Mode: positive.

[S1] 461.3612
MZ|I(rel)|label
461.3604|1.00|precursor
149.0233|0.32|C8H5O3+
85.1024|0.12|C6H13+
71.0872|0.10|
289.1822|0.10|C18H25O3+
57.0724|0.07|
303.1975|0.06|C19H27O3+
307.1921|0.06|C18H27O4+
155.1797|0.05|C11H23+
141.1631|0.05|C10H21+
429.3741|0.04|
99.1172|0.04|C7H15+
293.2828|0.03|C20H37O+
321.2083|0.02|C19H29O4+
443.3864|0.02|
419.3700|0.02|
401.3435|0.02|C27H45O2+
311.2923|0.01|
429.0919|0.01|
425.4162|0.01|
401.3780|0.01|
221.1347|0.01|
83.0905|0.01|
177.1628|0.01|
303.1454|0.01|
167.0309|0.01|
ID: C29H49O4+; most likely C29H48O4 as [M+H]+. No structure assigned. Estimated probability 0.96. It comes off at 5.8 min.
Chance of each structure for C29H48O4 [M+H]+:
  1-O-decyl 2-O-undecyl benzene-1,2-dicarboxylate, CCCCCCCCCCCOC(=O)c1ccccc1C(=O)OCCCCCCCCCC 11%
  not listed 89%

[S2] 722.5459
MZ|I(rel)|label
722.5475|1.00|precursor
520.5080|0.11|
502.4963|0.10|
693.0096|0.09|
693.5099|0.05|
462.7963|0.03|
521.5092|0.03|
503.4981|0.03|
184.0739|0.02|
720.2130|0.02|
682.4414|0.02|
280.2613|0.02|C16H35NNaO+
638.4201|0.02|
720.7134|0.02|
463.2976|0.01|C25H45NaO4P+
264.2668|0.01|C16H35NNa+
656.4245|0.01|
683.4518|0.01|
433.2623|0.01|
682.4574|0.01|
631.0052|0.01|
ID: The ion is C40H78NNaO6P+. Another ion of the same compound would help confirm this. Estimated probability 0.95. It comes off at 5.9 min.

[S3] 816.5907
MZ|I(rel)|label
816.5882|1.00|precursor
184.0729|0.23|C5H15NO4P+
758.5659|0.04|C46H79O6P+•
86.0980|0.03|
745.6227|0.02|
550.3303|0.01|C30H49NO6P+
198.0886|0.01|C6H17NO4P+
ID: [M+H]+ of PC O-40:8, C48H82NO7P (rule-based lipid annotation). Only the total of carbons and double bonds is known. It comes off at 6.6 min.

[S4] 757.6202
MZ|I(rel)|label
757.6196|1.00|precursor
184.0733|0.47|C5H15NO4P+
698.4798|0.04|
574.4877|0.02|
ID: Fragments are those of a sphingomyelin. Mass fits SM 38:2;O2, C43H85N2O6P, as [M+H]+. It comes off at 6.8 min.

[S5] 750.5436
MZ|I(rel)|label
750.5408|1.00|precursor
361.2729|0.18|C23H37O3+
387.2876|0.17|C25H39O3+
184.0725|0.15|C5H15NO4P+
390.2759|0.14|C20H41NO4P+
609.5225|0.09|
364.2602|0.05|C18H39NO4P+
185.0769|0.04|
484.2830|0.02|C25H43NO6P+
691.5208|0.02|
203.1782|0.02|C15H23+
186.0750|0.01|
464.3100|0.01|
269.2253|0.01|C20H29+
283.2630|0.01|C18H35O2+
510.2996|0.01|C27H45NO6P+
748.0983|0.01|
145.1001|0.01|C11H13+
124.9997|0.01|
287.2745|0.01|
131.0832|0.01|
ID: The ion is C43H77NO7P+. Likely class: Glycerophospholipids. Estimated probability 0.99. It comes off at 6.8 min.

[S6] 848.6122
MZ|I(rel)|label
848.6138|1.00|precursor
184.0729|0.19|C5H15NO4P+
789.4822|0.10|
649.5189|0.03|
761.5853|0.02|C46H82O6P+
773.5087|0.02|
665.4853|0.01|
832.5832|0.01|C48H83NO8P+
627.5302|0.01|
845.8715|0.01|
ID: Level 4: C49H87NO8P+. It comes off at 7.0 min.

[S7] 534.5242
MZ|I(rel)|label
264.2691|1.00|C18H34N+
534.5237|0.61|precursor
282.2800|0.23|C18H36NO+
516.5134|0.16|C35H66NO+
252.2692|0.15|C17H34N+
504.5138|0.05|C34H66NO+
270.2794|0.03|
ID: The ion is C35H68NO2+. Likely class: Sphingolipids. Estimated probability 1.00. It comes off at 7.1 min.

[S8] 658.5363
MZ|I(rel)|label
658.5391|1.00|precursor
641.5128|0.67|C41H69O5+
623.5029|0.51|C41H67O4+
339.2889|0.41|C21H39O3+
264.2683|0.39|C18H34N+
337.2742|0.35|C21H37O3+
269.2292|0.12|
267.2134|0.09|
285.2199|0.09|C20H29O+
203.1782|0.08|C15H23+
359.2610|0.07|
361.2748|0.06|C23H37O3+
287.2398|0.05|
282.2764|0.05|
310.0470|0.04|
641.4095|0.03|
338.8511|0.03|
271.2457|0.03|
161.1321|0.03|C12H17+
133.1011|0.03|C10H13+
252.2688|0.03|C17H34N+
339.3158|0.03|
175.1495|0.02|
109.1012|0.02|
593.3676|0.02|
ID: The ion is C41H72NO5+. Likely class: Glycerolipids. Estimated probability 1.00. It comes off at 7.3 min.

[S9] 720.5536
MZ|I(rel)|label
579.5339|1.00|C37H71O4+
720.5607|0.42|precursor
184.0735|0.11|C5H15NO4P+
ID: The ion is C39H79NO8P+. Estimated probability 1.00. It comes off at 7.3 min.

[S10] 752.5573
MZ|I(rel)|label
752.5571|1.00|precursor
361.2737|0.32|C23H37O3+
392.2928|0.20|
611.5382|0.04|C41H71O3+
709.5157|0.03|C41H74O7P+
579.5302|0.02|
484.2782|0.02|
589.5540|0.02|C39H73O3+
294.3161|0.02|C20H40N+
734.5530|0.01|C43H77NO6P+
203.1798|0.01|
693.5349|0.01|
184.0735|0.01|
ID: [M+H]+ of PE O-38:5, C43H78NO7P. Estimated probability 0.97. It comes off at 7.4 min.

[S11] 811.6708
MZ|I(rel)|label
184.0738|1.00|C5H15NO4P+
752.5267|0.31|
628.5349|0.21|
606.5523|0.06|
146.9818|0.04|
809.0329|0.04|
793.6567|0.04|
627.5306|0.03|
ID: [M+H]+ of SM 42:3;O2, C47H91N2O6P. Estimated probability 0.96. It comes off at 7.5 min.

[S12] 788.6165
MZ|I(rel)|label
788.6152|1.00|precursor
184.0730|0.34|C5H15NO4P+
786.0790|0.05|
125.0002|0.03|C2H6O4P+
524.3707|0.02|C26H55NO7P+
184.9574|0.01|
86.0976|0.01|
ID: [M+H]+ of PC 36:1, C44H86NO8P (rule-based lipid annotation). It comes off at 7.5 min.

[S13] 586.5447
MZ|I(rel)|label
551.5021|1.00|C35H67O4+
313.2732|0.36|C19H37O3+
586.5400|0.18|precursor
264.2673|0.05|C18H34N+
569.5124|0.04|C35H69O5+
341.3051|0.04|
ID: C35H72NO5+; most likely C35H68O5 as [M+NH4]+. No structure assigned. Estimated probability 0.99. It comes off at 7.9 min.

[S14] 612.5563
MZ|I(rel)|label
577.5177|1.00|C37H69O4+
313.2740|0.17|C19H37O3+
612.5493|0.16|
339.2889|0.14|C21H39O3+
ID: C37H74NO5+; most likely C37H70O5 as [M+NH4]+. No structure assigned. Likely class: Glycerolipids. Estimated probability 0.97. It comes off at 8.0 min.

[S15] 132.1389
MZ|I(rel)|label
132.1384|1.00|precursor
86.0974|0.85|C5H12N+
58.0665|0.12|
115.1345|0.09|
73.0401|0.08|
90.0909|0.08|C4H12NO+
114.1307|0.07|
72.0811|0.06|C4H10N+
115.0866|0.05|
74.0611|0.04|C3H8NO+
ID: C7H18NO+; most likely C7H17NO as [M+H]+. No structure assigned. Estimated probability 0.92. It comes off at 8.3 min.

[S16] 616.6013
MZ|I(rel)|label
616.6005|1.00|precursor
262.2522|0.24|C18H32N+
264.2672|0.12|C18H34N+
598.5977|0.08|
250.2520|0.05|C17H32N+
581.5451|0.05|
282.2777|0.03|C18H36NO+
586.5865|0.03|
313.2737|0.03|
280.2627|0.03|C18H34NO+
341.3196|0.01|
342.3089|0.01|
ID: Cer 41:2;O2, C41H79NO3, [M+H-H2O]+; ceramide by its class-specific fragments. Only the total of carbons and double bonds is known. It comes off at 8.3 min.

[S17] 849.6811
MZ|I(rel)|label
849.6830|1.00|precursor
790.6085|0.21|C45H86NNaO6P+
666.6153|0.11|
184.0721|0.01|
ID: [M+Na]+ of SM 43:2;O2, C48H95N2O6P. Estimated probability 0.99. It comes off at 8.4 min.

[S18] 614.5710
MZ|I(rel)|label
579.5328|1.00|C37H71O4+
614.5724|0.16|precursor
341.3037|0.15|C21H41O3+
313.2729|0.13|C19H37O3+
327.2897|0.04|C20H39O3+
597.5438|0.03|
ID: [M+NH4]+ of C37H72O5. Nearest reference: DG 16:0_18:0; the fit is partial. Branching and the place of the chain on the backbone are not determined. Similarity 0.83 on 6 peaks. It comes off at 8.4 min.

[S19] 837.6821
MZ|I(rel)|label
837.6795|1.00|precursor
778.6072|0.29|C44H86NNaO6P+
654.6146|0.15|
834.9809|0.01|
ID: [M+Na]+ of SM 42:1;O2, C47H95N2O6P. Estimated probability 0.94. It comes off at 8.5 min.

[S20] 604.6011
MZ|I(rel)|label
604.6017|1.00|precursor
264.2681|0.44|C18H34N+
250.2520|0.10|C17H32N+
586.5927|0.07|C40H76NO+
282.2781|0.06|C18H36NO+
252.2676|0.04|C17H34N+
574.5929|0.03|C39H76NO+
340.3590|0.03|C22H46NO+
268.2620|0.01|
ID: Fragments are those of a ceramide. Mass fits Cer 18:1;O2/22:0, C40H79NO3, as [M+H-H2O]+. It comes off at 8.5 min.

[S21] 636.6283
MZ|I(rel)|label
618.6172|1.00|C41H80NO2+
264.2679|0.48|C18H34N+
636.6278|0.26|precursor
600.6071|0.11|C41H78NO+
282.2791|0.07|C18H36NO+
252.2669|0.04|
250.2555|0.03|
ID: [M+H]+ of Cer 18:1;O2/23:0, C41H81NO3 (rule-based lipid annotation). It comes off at 8.7 min.

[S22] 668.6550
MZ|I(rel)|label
668.6521|1.00|precursor
650.6440|0.26|C42H84NO3+
632.6351|0.05|C42H82NO2+
311.2935|0.03|C20H39O2+
282.2775|0.02|C18H36NO+
297.2815|0.02|
312.2977|0.02|
300.2914|0.02|C18H38NO2+
368.3889|0.02|C24H50NO+
283.2627|0.02|C18H35O2+
412.3736|0.02|
264.2661|0.01|
318.2999|0.01|C18H40NO3+
633.5751|0.01|
410.3932|0.01|
ID: C42H86NO4+; most likely C42H85NO4 as [M+H]+. No structure assigned. Estimated probability 0.95. It comes off at 8.7 min.

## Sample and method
Species: Ovis aries
Run details: dose: low; treatment: gestational BPA; material: plasma
Study: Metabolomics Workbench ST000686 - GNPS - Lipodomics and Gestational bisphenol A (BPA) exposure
Tags: Metabolomics Workbench, ST000686, MS analysis
